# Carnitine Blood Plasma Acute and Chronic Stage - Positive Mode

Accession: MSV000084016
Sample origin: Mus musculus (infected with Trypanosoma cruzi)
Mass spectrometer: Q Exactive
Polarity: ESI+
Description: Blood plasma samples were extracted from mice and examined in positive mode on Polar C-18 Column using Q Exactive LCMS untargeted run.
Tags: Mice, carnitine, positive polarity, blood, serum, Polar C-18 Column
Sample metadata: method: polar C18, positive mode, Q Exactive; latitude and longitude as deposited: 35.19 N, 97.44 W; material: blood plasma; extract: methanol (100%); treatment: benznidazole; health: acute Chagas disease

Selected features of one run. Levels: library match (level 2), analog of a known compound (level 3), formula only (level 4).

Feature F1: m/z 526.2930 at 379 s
peakList = [(55.055, 5, "C4H7+"), (57.034, 5, "C3H5O+"), (67.055, 27, "C5H7+"), (79.055, 25, "C6H7+"), (81.070, 15, "C6H9+"), (91.055, 30, "C7H7+"), (93.070, 20, "C7H9+"), (95.050, 5, "C6H7O+"), (95.086, 9, "C7H11+"), (105.070, 14, "C8H9+"), (107.086, 7, "C8H11+"), (117.070, 8, "C9H9+"), (119.086, 9, "C9H11+"), (129.070, 4, "C10H9+"), (131.086, 8, "C10H11+"), (133.101, 4, "C10H13+"), (145.101, 5, "C11H13+"), (385.273, 100)]
Fragments are those of a lysophosphatidylethanolamine. Mass fits LPE 22:6, C27H44NO7P, as [M+H]+.

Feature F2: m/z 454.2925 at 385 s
peakList = [(55.055, 2), (57.034, 8, "C3H5O+"), (57.071, 23, "C4H9+"), (62.061, 3), (67.055, 3), (69.070, 4), (71.086, 15, "C5H11+"), (81.070, 7, "C6H9+"), (83.086, 5, "C6H11+"), (85.102, 8, "C6H13+"), (89.060, 1), (95.086, 9, "C7H11+"), (97.102, 1), (109.101, 4), (282.279, 3), (313.273, 100)]
[M+H]+ of LPE 16:0, C21H44NO7P (rule-based lipid annotation). Branching and the place of the chain on the backbone are not determined.

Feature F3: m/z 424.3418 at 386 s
peakList = [(55.055, 5, "C4H7+"), (57.034, 3), (60.081, 14, "C3H10N+"), (67.055, 3), (69.070, 7, "C5H9+"), (81.070, 4), (83.086, 3), (85.029, 100, "C4H5O2+"), (93.070, 1), (95.086, 3), (97.101, 2), (109.101, 2), (144.102, 3), (424.342, 61, "precursor")]
Ion formula C25H46NO4+; adduct and structure open. Class: Fatty Acyls. (p = 1.00)

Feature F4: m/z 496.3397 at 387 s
peakList = [(60.081, 7, "C3H10N+"), (71.073, 3), (86.097, 34, "C5H12N+"), (98.984, 3), (104.107, 4, "C5H14NO+"), (125.000, 23, "C2H6O4P+"), (184.073, 100, "C5H15NO4P+"), (496.340, 3, "precursor")]
lysophosphatidylcholine; LPC 16:0; C24H50NO7P; [M+H]+. Branching and the place of the chain on the backbone are not determined.

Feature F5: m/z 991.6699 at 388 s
peakList = [(71.074, 2), (86.097, 28, "C5H12N+"), (98.984, 3), (104.107, 5, "C5H14NO+"), (125.000, 20, "C2H6O4P+"), (184.073, 100, "C5H15NO4P+"), (478.329, 2), (496.340, 30), (991.671, 3, "precursor")]
Ion formula C48H101N2O14P2+; adduct and structure open. Class: Glycerophospholipids. (p = 0.98)

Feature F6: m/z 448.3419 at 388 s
peakList = [(55.055, 4, "C4H7+"), (57.034, 4, "C3H5O+"), (60.081, 18, "C3H10N+"), (67.055, 14, "C5H7+"), (69.070, 6, "C5H9+"), (79.055, 9, "C6H7+"), (81.070, 12, "C6H9+"), (85.029, 94, "C4H5O2+"), (91.055, 6, "C7H7+"), (93.070, 9, "C7H9+"), (95.086, 9, "C7H11+"), (105.070, 4, "C8H9+"), (107.086, 4, "C8H11+"), (119.086, 4, "C9H11+"), (121.101, 4, "C9H13+"), (133.101, 3, "C10H13+"), (144.102, 5, "C7H14NO2+"), (448.342, 100, "precursor")]
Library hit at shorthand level: CAR 20:4 | C27H45NO4 | [M+H]+. Compound class: acylcarnitine.

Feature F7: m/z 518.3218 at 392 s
peakList = [(57.071, 5, "C4H9+"), (60.081, 4, "C3H10N+"), (71.074, 4), (71.086, 3, "C5H11+"), (81.070, 1), (85.102, 2), (86.097, 21, "C5H12N+"), (95.086, 2, "C7H11+"), (104.107, 100, "C5H14NO+"), (146.982, 14, "C2H5NaO4P+"), (313.273, 8, "C19H37O3+"), (459.248, 39, "C21H41NaO7P+ (C3H9N lost)"), (518.321, 27, "precursor")]
LPC 16:0, C24H50NO7P, [M+Na]+ (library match). The spectrum gives chain length, not branching or attachment site. Class: lysophosphatidylcholine.

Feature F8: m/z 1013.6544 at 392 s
peakList = [(71.074, 4), (71.086, 2), (81.070, 1), (85.102, 1), (86.097, 20, "C5H12N+"), (95.086, 1), (104.107, 100, "C5H14NO+"), (146.982, 16, "C2H5NaO4P+"), (184.073, 1), (313.273, 10), (415.221, 1), (459.248, 31), (510.354, 1), (518.321, 77), (1013.653, 4, "precursor")]
Ion formula C48H100N2NaO14P2+; adduct and structure open. Class: Glycerophospholipids. (p = 0.99)
